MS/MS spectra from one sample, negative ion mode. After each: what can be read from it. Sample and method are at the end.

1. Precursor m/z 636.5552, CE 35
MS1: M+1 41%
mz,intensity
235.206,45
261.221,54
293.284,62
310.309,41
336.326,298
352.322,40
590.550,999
Ion formula C39H74NO5-; adduct and structure open. Likely class: Fatty Acyls. Retention time: 8.6 min.

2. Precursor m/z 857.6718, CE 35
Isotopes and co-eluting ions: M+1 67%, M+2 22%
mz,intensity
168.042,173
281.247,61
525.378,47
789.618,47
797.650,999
Fragments are those of a sphingomyelin. Mass fits SM 42:2;O2, C47H93N2O6P, as [M+HCOO]-. Retention time: 8.6 min.

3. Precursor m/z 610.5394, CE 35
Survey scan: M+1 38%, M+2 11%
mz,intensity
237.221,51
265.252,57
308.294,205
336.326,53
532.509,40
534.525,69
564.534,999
Ion formula C37H72NO5-; adduct and structure open. Retention time: 8.6 min.

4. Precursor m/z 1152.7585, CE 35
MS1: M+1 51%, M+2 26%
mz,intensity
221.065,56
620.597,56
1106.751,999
Ion formula C59H110NO20-; adduct and structure open. Likely class: Sphingolipids. Retention time: 8.7 min.

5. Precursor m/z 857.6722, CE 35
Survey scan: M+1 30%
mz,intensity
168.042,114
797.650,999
Lipid: SM 42:2;O2 (C47H93N2O6P, [M+HCOO]-). Retention time: 8.7 min.

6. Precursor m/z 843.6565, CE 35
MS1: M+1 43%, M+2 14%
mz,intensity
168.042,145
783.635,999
Lipid SM 41:2;O2 (C46H91N2O6P, [M+HCOO]-); chains and positions are not fixed. Retention time: 8.7 min.

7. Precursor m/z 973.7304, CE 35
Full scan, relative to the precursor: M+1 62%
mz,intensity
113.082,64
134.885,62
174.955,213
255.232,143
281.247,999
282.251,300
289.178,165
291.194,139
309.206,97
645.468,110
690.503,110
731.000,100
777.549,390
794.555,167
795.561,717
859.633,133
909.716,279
Ion formula C58H101O11-; adduct and structure open. Retention time: 8.7 min.

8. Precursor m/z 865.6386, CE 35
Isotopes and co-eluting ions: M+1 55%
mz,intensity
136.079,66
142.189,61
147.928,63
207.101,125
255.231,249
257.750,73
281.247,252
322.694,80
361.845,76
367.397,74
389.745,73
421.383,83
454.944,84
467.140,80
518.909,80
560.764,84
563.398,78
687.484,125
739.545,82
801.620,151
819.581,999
Ion formula C47H91N2NaO8P-; adduct and structure open. This ion alone may not settle the call. Retention time: 8.7 min.

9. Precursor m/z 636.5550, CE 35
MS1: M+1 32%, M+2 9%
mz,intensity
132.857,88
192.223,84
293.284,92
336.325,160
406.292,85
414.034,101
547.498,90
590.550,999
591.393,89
Ion formula C39H74NO5-; adduct and structure open. Likely class: Fatty Acyls. Retention time: 8.7 min.

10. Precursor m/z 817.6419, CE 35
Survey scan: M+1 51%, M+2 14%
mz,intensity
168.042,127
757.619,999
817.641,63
[M+HCOO]- of SM 39:1;O2, C44H89N2O6P (rule-based lipid annotation). Retention time: 8.7 min.

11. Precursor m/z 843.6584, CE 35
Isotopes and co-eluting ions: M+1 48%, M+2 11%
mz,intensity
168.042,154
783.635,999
Lipid SM 41:2;O2 (C46H91N2O6P, [M+HCOO]-); chains and positions are not fixed. Retention time: 8.8 min.

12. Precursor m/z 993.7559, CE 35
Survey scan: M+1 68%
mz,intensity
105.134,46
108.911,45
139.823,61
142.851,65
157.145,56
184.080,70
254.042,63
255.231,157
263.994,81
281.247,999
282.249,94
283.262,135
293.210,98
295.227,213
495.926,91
Unassigned. Retention time: 8.8 min.

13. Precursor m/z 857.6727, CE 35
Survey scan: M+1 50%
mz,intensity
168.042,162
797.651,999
SM 42:2;O2, C47H93N2O6P, [M+HCOO]-; sphingomyelin by its class-specific fragments. Retention time: 8.9 min.

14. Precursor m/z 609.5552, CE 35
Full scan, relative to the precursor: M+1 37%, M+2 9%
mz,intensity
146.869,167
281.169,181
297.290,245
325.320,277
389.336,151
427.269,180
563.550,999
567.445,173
Ion formula C37H73N2O4-; adduct and structure open. Likely class: Fatty Acyls. Retention time: 8.9 min.

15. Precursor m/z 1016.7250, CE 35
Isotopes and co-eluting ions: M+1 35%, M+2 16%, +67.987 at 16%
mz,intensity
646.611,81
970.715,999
Ion C55H102NO15-, likely [M+HCOO]- of C54H101NO13; structure open. Retention time: 8.9 min.

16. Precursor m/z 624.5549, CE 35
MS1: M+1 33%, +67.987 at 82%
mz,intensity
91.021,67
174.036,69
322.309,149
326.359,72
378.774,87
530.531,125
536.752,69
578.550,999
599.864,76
Ion formula C38H74NO5-; adduct and structure open. Retention time: 8.9 min.

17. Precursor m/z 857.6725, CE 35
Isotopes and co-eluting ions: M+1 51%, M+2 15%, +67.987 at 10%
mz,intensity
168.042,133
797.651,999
Lipid SM 42:2;O2 (C47H93N2O6P, [M+HCOO]-); chains and positions are not fixed. Retention time: 8.9 min.

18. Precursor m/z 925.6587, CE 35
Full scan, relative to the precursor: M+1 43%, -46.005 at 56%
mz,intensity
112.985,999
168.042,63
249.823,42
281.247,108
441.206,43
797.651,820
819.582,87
Ion formula C49H95N2NaO10P-; adduct and structure open. This ion alone may not settle the call. Retention time: 8.9 min.

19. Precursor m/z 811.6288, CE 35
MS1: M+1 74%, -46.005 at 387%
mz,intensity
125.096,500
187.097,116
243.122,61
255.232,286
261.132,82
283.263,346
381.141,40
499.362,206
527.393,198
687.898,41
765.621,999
Ion formula C47H87O10-; adduct and structure open. Retention time: 9.0 min.

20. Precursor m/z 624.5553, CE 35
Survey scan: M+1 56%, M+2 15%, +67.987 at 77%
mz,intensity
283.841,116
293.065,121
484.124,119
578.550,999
Ion formula C38H74NO5-; adduct and structure open. Likely class: Sphingolipids. Retention time: 9.0 min.

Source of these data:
Organism: Homo sapiens
Mass spectrometer: Obitrap ID-X Tribrid
Clinical group: deceased body donor
Material: tibial bone
Method: HILIC, negative ESI, metabolomics
Decomposition stage: Skeletonised
Time: 872 days post-mortem
Dataset: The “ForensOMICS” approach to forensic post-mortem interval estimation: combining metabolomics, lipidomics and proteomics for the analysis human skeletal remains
